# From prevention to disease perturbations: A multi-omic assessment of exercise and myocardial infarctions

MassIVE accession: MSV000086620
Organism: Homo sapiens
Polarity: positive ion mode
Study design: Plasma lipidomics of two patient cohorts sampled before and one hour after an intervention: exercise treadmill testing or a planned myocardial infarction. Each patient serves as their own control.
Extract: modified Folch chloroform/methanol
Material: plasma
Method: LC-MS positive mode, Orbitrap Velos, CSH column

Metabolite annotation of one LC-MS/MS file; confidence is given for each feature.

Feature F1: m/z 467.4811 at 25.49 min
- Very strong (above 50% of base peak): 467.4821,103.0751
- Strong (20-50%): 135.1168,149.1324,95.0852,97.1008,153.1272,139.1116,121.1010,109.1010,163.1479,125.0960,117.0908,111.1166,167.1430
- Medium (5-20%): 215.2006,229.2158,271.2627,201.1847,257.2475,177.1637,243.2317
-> Ion formula probably C31H63O2+. Class: Fatty Acyls.
Assigned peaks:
95.0852: C7H11+
97.1008: C7H13+
103.0751: C5H11O2+
109.1010: C8H13+
111.1166: C8H15+
117.0908: C6H13O2+
121.1010: C9H13+
125.0960: C8H13O+
135.1168: C10H15+
139.1116: C9H15O+
149.1324: C11H17+
153.1272: C10H17O+
163.1479: C12H19+
167.1430: C11H19O+
177.1637: C13H21+
201.1847: C12H25O2+
215.2006: C13H27O2+
229.2158: C14H29O2+
243.2317: C15H31O2+
257.2475: C16H33O2+
271.2627: C17H35O2+
467.4821: precursor

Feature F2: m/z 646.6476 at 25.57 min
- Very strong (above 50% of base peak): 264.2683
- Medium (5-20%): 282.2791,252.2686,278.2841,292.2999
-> Cer 18:1;O2/25:0, C43H85NO3, [M+H-H2O]+; ceramide by its class-specific fragments.
Assigned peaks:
252.2686: C17H34N+
264.2683: C18H34N+
278.2841: C19H36N+
282.2791: C18H36NO+
292.2999: C20H38N+

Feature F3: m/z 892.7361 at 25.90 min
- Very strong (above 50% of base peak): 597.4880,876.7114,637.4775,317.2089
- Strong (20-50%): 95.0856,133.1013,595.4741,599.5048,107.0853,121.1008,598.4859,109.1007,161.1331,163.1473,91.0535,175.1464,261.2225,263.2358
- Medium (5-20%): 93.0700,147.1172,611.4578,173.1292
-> Ion formula C57H98NO6+; adduct and structure open. Class: Glycerolipids.
Assigned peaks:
91.0535: C7H7+
93.0700: C7H9+
95.0856: C7H11+
107.0853: C8H11+
109.1007: C8H13+
121.1008: C9H13+
133.1013: C10H13+
147.1172: C11H15+
161.1331: C12H17+
163.1473: C12H19+
261.2225: C18H29O+
263.2358: C18H31O+
595.4741: C39H63O4+
597.4880: C39H65O4+
598.4859: C38H64NO4+
599.5048: C39H67O4+
876.7114: C56H94NO6+

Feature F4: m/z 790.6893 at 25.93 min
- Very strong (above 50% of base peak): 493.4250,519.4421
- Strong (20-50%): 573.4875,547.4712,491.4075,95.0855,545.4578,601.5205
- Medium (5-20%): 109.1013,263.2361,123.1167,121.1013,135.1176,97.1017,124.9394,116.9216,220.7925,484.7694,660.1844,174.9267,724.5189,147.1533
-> triacylglycerol; TG 46:3; C49H88O6; [M+NH4]+.
Assigned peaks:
95.0855: C7H11+
97.1017: C7H13+
109.1013: C8H13+
121.1013: C9H13+
123.1167: C9H15+
135.1176: C10H15+
263.2361: C18H31O+
491.4075: C31H55O4+
493.4250: C31H57O4+
519.4421: C33H59O4+
545.4578: C35H61O4+
547.4712: C35H63O4+
573.4875: C37H65O4+
601.5205: C39H69O4+

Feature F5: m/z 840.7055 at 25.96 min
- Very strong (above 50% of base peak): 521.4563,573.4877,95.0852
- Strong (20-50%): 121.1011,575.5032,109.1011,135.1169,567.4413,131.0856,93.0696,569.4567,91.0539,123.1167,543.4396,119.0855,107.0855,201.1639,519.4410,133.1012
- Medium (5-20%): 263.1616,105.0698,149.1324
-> Level 3: TG 50:6 | C53H90O6 | [M+NH4]+.
Assigned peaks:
91.0539: C7H7+
93.0696: C7H9+
95.0852: C7H11+
105.0698: C8H9+
107.0855: C8H11+
109.1011: C8H13+
119.0855: C9H11+
121.1011: C9H13+
123.1167: C9H15+
131.0856: C10H11+
133.1012: C10H13+
135.1169: C10H15+
149.1324: C11H17+
201.1639: C15H21+
519.4410: C33H59O4+
521.4563: C33H61O4+
543.4396: C35H59O4+
567.4413: C37H59O4+
569.4567: C37H61O4+
573.4877: C37H65O4+
575.5032: C37H67O4+

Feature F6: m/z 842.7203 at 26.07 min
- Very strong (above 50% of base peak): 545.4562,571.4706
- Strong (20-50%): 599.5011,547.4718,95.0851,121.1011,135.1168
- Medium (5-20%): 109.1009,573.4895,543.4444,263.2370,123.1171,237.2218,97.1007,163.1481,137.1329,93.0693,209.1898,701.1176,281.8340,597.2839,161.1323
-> [M+NH4]+ of TG 50:5, C53H92O6 (rule-based lipid annotation). Only the total of carbons and double bonds is known.
Assigned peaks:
93.0693: C7H9+
95.0851: C7H11+
97.1007: C7H13+
109.1009: C8H13+
121.1011: C9H13+
123.1171: C9H15+
135.1168: C10H15+
137.1329: C10H17+
161.1323: C12H17+
163.1481: C12H19+
209.1898: C14H25O+
237.2218: C16H29O+
263.2370: C18H31O+
545.4562: C35H61O4+
547.4718: C35H63O4+
571.4706: C37H63O4+
573.4895: C37H65O4+
599.5011: C39H67O4+

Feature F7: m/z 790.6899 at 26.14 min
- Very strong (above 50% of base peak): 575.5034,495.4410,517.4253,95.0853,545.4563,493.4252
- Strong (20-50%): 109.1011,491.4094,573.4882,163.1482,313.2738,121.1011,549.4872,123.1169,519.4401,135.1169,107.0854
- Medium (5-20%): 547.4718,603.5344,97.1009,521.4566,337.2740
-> Level 3: TG 46:3 | C49H88O6 | [M+NH4]+.
Assigned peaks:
95.0853: C7H11+
97.1009: C7H13+
107.0854: C8H11+
109.1011: C8H13+
121.1011: C9H13+
123.1169: C9H15+
135.1169: C10H15+
163.1482: C12H19+
313.2738: C19H37O3+
337.2740: C21H37O3+
491.4094: C31H55O4+
493.4252: C31H57O4+
495.4410: C31H59O4+
517.4253: C33H57O4+
519.4401: C33H59O4+
521.4566: C33H61O4+
545.4563: C35H61O4+
547.4718: C35H63O4+
549.4872: C35H65O4+
573.4882: C37H65O4+
575.5034: C37H67O4+
603.5344: C39H71O4+

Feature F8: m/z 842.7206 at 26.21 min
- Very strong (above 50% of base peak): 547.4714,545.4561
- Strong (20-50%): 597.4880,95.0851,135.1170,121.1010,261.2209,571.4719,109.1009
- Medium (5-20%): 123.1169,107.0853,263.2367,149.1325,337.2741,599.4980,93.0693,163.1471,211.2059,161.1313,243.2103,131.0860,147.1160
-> Level 3: TG 50:5 | C53H92O6 | [M+NH4]+.
Assigned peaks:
93.0693: C7H9+
95.0851: C7H11+
107.0853: C8H11+
109.1009: C8H13+
121.1010: C9H13+
123.1169: C9H15+
131.0860: C10H11+
135.1170: C10H15+
147.1160: C11H15+
149.1325: C11H17+
211.2059: C14H27O+
243.2103: C18H27+
261.2209: C18H29O+
263.2367: C18H31O+
337.2741: C21H37O3+
545.4561: C35H61O4+
547.4714: C35H63O4+
571.4719: C37H63O4+
597.4880: C39H65O4+

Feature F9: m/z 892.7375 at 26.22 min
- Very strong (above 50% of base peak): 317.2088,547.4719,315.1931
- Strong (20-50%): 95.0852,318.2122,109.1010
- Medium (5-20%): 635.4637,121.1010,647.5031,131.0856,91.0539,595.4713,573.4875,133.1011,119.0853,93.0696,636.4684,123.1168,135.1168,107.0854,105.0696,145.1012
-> Lipid: TG 54:8 (C57H94O6, [M+NH4]+).
Assigned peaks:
91.0539: C7H7+
93.0696: C7H9+
95.0852: C7H11+
105.0696: C8H9+
107.0854: C8H11+
109.1010: C8H13+
119.0853: C9H11+
121.1010: C9H13+
123.1168: C9H15+
131.0856: C10H11+
133.1011: C10H13+
135.1168: C10H15+
145.1012: C11H13+
547.4719: C35H63O4+
573.4875: C37H65O4+
595.4713: C39H63O4+
647.5031: C43H67O4+

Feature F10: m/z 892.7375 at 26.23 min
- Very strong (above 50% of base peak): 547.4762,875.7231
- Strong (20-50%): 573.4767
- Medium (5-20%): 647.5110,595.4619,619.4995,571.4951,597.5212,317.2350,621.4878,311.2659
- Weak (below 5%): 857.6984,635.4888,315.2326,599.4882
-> Ion formula C57H98NO6+; adduct and structure open.
Assigned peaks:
547.4762: C38H61NO+•
571.4951: C34H67O6+
573.4767: C36H63NO4+•
595.4619: C38H61NO4+•
597.5212: C40H69O3+
621.4878: C41H65O4+
647.5110: C39H69NO6+•
857.6984: C57H93O5+

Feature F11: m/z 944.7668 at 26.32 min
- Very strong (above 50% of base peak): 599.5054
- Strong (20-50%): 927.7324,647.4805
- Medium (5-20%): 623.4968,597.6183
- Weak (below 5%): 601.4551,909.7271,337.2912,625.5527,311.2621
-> Likely formula C61H98O6 ([M+NH4]+, ion C61H102NO6+).
Assigned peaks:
597.6183: C39H81O3+
599.5054: C39H67O4+

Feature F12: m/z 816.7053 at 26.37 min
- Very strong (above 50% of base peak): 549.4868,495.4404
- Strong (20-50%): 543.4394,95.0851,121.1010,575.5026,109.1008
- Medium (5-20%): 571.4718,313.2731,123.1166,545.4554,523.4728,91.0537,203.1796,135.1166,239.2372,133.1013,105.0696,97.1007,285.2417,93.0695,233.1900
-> triacylglycerol; TG 48:4; C51H90O6; [M+NH4]+.
Assigned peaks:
91.0537: C7H7+
93.0695: C7H9+
95.0851: C7H11+
97.1007: C7H13+
105.0696: C8H9+
109.1008: C8H13+
121.1010: C9H13+
123.1166: C9H15+
133.1013: C10H13+
135.1166: C10H15+
203.1796: C15H23+
233.1900: C16H25O+
239.2372: C16H31O+
285.2417: C17H33O3+
313.2731: C19H37O3+
495.4404: C31H59O4+
523.4728: C33H63O4+
543.4394: C35H59O4+
545.4554: C35H61O4+
549.4868: C35H65O4+
571.4718: C37H63O4+
575.5026: C37H67O4+

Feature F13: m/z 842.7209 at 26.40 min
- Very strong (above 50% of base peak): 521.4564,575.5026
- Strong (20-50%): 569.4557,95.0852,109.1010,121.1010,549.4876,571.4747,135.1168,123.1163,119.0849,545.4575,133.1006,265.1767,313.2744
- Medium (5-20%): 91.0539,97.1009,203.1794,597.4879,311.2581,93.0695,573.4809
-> triacylglycerol; TG 50:5; C53H92O6; [M+NH4]+. Only the total of carbons and double bonds is known.
Assigned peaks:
91.0539: C7H7+
93.0695: C7H9+
95.0852: C7H11+
97.1009: C7H13+
109.1010: C8H13+
119.0849: C9H11+
121.1010: C9H13+
123.1163: C9H15+
133.1006: C10H13+
135.1168: C10H15+
203.1794: C15H23+
311.2581: C19H35O3+
313.2744: C19H37O3+
521.4564: C33H61O4+
545.4575: C35H61O4+
549.4876: C35H65O4+
569.4557: C37H61O4+
571.4747: C37H63O4+
575.5026: C37H67O4+
597.4879: C39H65O4+

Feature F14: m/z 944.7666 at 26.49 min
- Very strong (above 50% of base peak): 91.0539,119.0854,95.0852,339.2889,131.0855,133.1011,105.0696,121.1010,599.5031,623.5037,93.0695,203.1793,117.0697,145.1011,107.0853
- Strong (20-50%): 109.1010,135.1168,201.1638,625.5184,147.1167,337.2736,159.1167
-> [M+NH4]+ of TG 58:10, C61H98O6 (rule-based lipid annotation).
Assigned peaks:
91.0539: C7H7+
93.0695: C7H9+
95.0852: C7H11+
105.0696: C8H9+
107.0853: C8H11+
109.1010: C8H13+
117.0697: C9H9+
119.0854: C9H11+
121.1010: C9H13+
131.0855: C10H11+
133.1011: C10H13+
135.1168: C10H15+
145.1011: C11H13+
147.1167: C11H15+
159.1167: C12H15+
201.1638: C15H21+
203.1793: C15H23+
337.2736: C21H37O3+
339.2889: C21H39O3+
599.5031: C39H67O4+
623.5037: C41H67O4+
625.5184: C41H69O4+

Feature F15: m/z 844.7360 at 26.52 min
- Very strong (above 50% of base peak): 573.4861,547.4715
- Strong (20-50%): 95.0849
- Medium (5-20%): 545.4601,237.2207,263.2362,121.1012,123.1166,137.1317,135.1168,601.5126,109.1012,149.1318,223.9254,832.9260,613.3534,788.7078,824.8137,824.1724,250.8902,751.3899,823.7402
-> Lipid: TG 50:4 (C53H94O6, [M+NH4]+).
Assigned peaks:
95.0849: C7H11+
109.1012: C8H13+
121.1012: C9H13+
123.1166: C9H15+
135.1168: C10H15+
137.1317: C10H17+
149.1318: C11H17+
237.2207: C16H29O+
263.2362: C18H31O+
547.4715: C35H63O4+
573.4861: C37H65O4+

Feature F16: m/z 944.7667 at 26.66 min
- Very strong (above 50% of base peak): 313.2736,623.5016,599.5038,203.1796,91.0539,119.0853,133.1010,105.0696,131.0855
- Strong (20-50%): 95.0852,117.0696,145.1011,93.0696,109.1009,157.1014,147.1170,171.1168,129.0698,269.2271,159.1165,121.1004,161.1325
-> triacylglycerol; TG 58:10; C61H98O6; [M+NH4]+.
Assigned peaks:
91.0539: C7H7+
93.0696: C7H9+
95.0852: C7H11+
105.0696: C8H9+
109.1009: C8H13+
117.0696: C9H9+
119.0853: C9H11+
121.1004: C9H13+
129.0698: C10H9+
131.0855: C10H11+
133.1010: C10H13+
145.1011: C11H13+
147.1170: C11H15+
157.1014: C12H13+
159.1165: C12H15+
161.1325: C12H17+
171.1168: C13H15+
203.1796: C15H23+
269.2271: C20H29+
313.2736: C19H37O3+
599.5038: C39H67O4+
623.5016: C41H67O4+

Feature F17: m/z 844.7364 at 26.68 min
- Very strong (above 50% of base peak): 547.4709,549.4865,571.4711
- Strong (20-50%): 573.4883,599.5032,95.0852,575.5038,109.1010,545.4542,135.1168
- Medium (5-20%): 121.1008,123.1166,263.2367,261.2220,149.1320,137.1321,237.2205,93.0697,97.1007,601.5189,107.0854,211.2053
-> Level 3: TG 50:4 | C53H94O6 | [M+NH4]+.
Assigned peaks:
93.0697: C7H9+
95.0852: C7H11+
97.1007: C7H13+
107.0854: C8H11+
109.1010: C8H13+
121.1008: C9H13+
123.1166: C9H15+
135.1168: C10H15+
137.1321: C10H17+
149.1320: C11H17+
211.2053: C14H27O+
237.2205: C16H29O+
261.2220: C18H29O+
263.2367: C18H31O+
545.4542: C35H61O4+
547.4709: C35H63O4+
549.4865: C35H65O4+
571.4711: C37H63O4+
573.4883: C37H65O4+
575.5038: C37H67O4+
599.5032: C39H67O4+
601.5189: C39H69O4+

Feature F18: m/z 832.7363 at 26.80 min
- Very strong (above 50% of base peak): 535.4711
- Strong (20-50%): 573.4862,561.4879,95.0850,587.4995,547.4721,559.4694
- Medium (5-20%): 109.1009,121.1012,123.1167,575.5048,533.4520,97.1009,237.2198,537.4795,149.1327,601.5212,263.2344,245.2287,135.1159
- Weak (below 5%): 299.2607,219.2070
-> Lipid: TG 49:3 (C52H94O6, [M+NH4]+).
Assigned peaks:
95.0850: C7H11+
97.1009: C7H13+
109.1009: C8H13+
121.1012: C9H13+
123.1167: C9H15+
135.1159: C10H15+
149.1327: C11H17+
535.4711: C34H63O4+
547.4721: C35H63O4+
559.4694: C36H63O4+
561.4879: C36H65O4+
573.4862: C37H65O4+
575.5048: C37H67O4+
601.5212: C39H69O4+

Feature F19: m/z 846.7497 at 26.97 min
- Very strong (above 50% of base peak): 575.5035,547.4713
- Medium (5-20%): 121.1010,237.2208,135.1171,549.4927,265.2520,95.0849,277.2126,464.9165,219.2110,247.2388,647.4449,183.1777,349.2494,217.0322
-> Level 3: TG 50:3 | C53H96O6 | [M+NH4]+.
Assigned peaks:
95.0849: C7H11+
121.1010: C9H13+
135.1171: C10H15+
219.2110: C16H27+
237.2208: C16H29O+
265.2520: C18H33O+
547.4713: C35H63O4+
575.5035: C37H67O4+

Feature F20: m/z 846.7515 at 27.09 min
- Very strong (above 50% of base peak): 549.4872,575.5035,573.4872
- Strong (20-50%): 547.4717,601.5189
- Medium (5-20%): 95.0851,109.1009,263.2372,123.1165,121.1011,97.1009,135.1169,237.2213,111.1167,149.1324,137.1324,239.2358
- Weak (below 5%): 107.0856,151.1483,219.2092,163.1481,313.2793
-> Level 3: TG 50:3 | C53H96O6 | [M+NH4]+. Sum composition; the individual chains are not resolved.
Assigned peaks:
95.0851: C7H11+
97.1009: C7H13+
107.0856: C8H11+
109.1009: C8H13+
111.1167: C8H15+
121.1011: C9H13+
123.1165: C9H15+
135.1169: C10H15+
137.1324: C10H17+
149.1324: C11H17+
237.2213: C16H29O+
239.2358: C16H31O+
263.2372: C18H31O+
547.4717: C35H63O4+
549.4872: C35H65O4+
573.4872: C37H65O4+
575.5035: C37H67O4+
601.5189: C39H69O4+

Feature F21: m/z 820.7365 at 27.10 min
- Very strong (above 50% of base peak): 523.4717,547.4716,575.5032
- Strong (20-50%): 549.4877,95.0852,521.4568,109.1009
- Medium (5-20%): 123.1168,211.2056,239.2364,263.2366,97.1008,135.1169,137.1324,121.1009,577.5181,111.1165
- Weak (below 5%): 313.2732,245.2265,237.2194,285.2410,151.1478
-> Level 3: TG 48:2 | C51H94O6 | [M+NH4]+.
Assigned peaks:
95.0852: C7H11+
97.1008: C7H13+
109.1009: C8H13+
111.1165: C8H15+
121.1009: C9H13+
123.1168: C9H15+
135.1169: C10H15+
137.1324: C10H17+
211.2056: C14H27O+
239.2364: C16H31O+
245.2265: C18H29+
263.2366: C18H31O+
285.2410: C17H33O3+
313.2732: C19H37O3+
521.4568: C33H61O4+
523.4717: C33H63O4+
547.4716: C35H63O4+
549.4877: C35H65O4+
575.5032: C37H67O4+
577.5181: C37H69O4+

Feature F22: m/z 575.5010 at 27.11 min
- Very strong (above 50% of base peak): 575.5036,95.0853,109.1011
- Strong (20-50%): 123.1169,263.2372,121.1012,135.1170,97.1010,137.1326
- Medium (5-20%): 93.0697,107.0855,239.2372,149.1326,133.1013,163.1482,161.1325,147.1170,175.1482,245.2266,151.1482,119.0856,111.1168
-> Likely formula C37H68O5 ([M+H-H2O]+, ion C37H67O4+).
Assigned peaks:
93.0697: C7H9+
95.0853: C7H11+
97.1010: C7H13+
107.0855: C8H11+
109.1011: C8H13+
111.1168: C8H15+
119.0856: C9H11+
121.1012: C9H13+
123.1169: C9H15+
133.1013: C10H13+
135.1170: C10H15+
137.1326: C10H17+
147.1170: C11H15+
149.1326: C11H17+
151.1482: C11H19+
161.1325: C12H17+
163.1482: C12H19+
175.1482: C13H19+
239.2372: C16H31O+
245.2266: C18H29+
263.2372: C18H31O+
575.5036: precursor

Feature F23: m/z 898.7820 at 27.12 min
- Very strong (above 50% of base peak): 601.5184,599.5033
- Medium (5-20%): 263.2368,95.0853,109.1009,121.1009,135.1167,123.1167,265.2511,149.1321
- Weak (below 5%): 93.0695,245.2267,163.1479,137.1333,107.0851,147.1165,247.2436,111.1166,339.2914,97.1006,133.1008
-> Level 3: TG 54:5 | C57H100O6 | [M+NH4]+. Only the total of carbons and double bonds is known.
Assigned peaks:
95.0853: C7H11+
109.1009: C8H13+
121.1009: C9H13+
123.1167: C9H15+
135.1167: C10H15+
149.1321: C11H17+
263.2368: C18H31O+
599.5033: C39H67O4+
601.5184: C39H69O4+

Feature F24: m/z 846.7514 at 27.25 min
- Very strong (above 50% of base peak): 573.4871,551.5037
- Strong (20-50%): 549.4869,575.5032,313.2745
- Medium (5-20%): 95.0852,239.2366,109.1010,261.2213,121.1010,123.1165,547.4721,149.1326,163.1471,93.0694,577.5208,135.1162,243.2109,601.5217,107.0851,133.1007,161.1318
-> triacylglycerol; TG 50:3; C53H96O6; [M+NH4]+. Only the total of carbons and double bonds is known.
Assigned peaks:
93.0694: C7H9+
95.0852: C7H11+
107.0851: C8H11+
109.1010: C8H13+
121.1010: C9H13+
123.1165: C9H15+
133.1007: C10H13+
135.1162: C10H15+
149.1326: C11H17+
161.1318: C12H17+
239.2366: C16H31O+
243.2109: C18H27+
261.2213: C18H29O+
313.2745: C19H37O3+
547.4721: C35H63O4+
549.4869: C35H65O4+
551.5037: C35H67O4+
573.4871: C37H65O4+
575.5032: C37H67O4+
577.5208: C37H69O4+
601.5217: C39H69O4+

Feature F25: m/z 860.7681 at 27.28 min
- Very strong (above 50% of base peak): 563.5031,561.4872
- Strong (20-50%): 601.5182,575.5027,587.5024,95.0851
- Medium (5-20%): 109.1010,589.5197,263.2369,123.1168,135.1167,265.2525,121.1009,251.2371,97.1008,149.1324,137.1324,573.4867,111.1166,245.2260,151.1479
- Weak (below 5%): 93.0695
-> Lipid: TG 51:3 (C54H98O6, [M+NH4]+). Sum composition; the individual chains are not resolved.
Assigned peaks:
93.0695: C7H9+
95.0851: C7H11+
97.1008: C7H13+
109.1010: C8H13+
111.1166: C8H15+
121.1009: C9H13+
123.1168: C9H15+
135.1167: C10H15+
137.1324: C10H17+
149.1324: C11H17+
151.1479: C11H19+
245.2260: C18H29+
251.2371: C17H31O+
263.2369: C18H31O+
265.2525: C18H33O+
561.4872: C36H65O4+
563.5031: C36H67O4+
573.4867: C37H65O4+
575.5027: C37H67O4+
587.5024: C38H67O4+
589.5197: C38H69O4+
601.5182: C39H69O4+
